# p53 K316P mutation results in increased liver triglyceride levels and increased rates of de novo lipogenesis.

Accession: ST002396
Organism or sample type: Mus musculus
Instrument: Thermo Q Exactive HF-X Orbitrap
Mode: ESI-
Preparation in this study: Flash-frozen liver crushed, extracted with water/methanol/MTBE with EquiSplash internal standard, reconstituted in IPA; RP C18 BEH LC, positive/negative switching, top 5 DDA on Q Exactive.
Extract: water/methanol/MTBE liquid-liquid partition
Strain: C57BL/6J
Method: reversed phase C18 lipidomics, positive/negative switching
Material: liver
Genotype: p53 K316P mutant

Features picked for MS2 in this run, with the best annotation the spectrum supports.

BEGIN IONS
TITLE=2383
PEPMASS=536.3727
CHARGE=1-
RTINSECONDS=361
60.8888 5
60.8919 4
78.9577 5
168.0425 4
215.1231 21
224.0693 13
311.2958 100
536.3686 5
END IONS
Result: Assigned ions: 311.2958 C20H39O2-, 224.0693 C7H15NO5P-. Ion C27H55NO7P-, likely [M-H]- of C27H56NO7P; structure open.
Chance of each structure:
- 0.46 CCCCCCCCCCCCCCCCCCCC(=O)OCC(O)COP(=O)(O)OCCN(C)C as [M-H]-
- 0.04 CCCCCCCCCCCCCCCCCCOC(=O)CC(O)COP(=O)(O)OCC[N+](C)(C)C as [M-H]-
- 0.50 something else

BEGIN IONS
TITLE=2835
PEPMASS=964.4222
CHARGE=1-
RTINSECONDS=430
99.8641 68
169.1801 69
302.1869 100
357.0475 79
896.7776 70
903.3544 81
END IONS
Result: No annotation.

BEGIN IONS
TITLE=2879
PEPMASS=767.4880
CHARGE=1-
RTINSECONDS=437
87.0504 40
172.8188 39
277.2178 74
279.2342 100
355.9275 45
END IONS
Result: Main product ions: 279.2342 C18H31O2-, 277.2178 C18H29O2-. Ion C42H72O10P-, likely [M-H]- of C42H73O10P; structure open. Class: Glycerophospholipids.
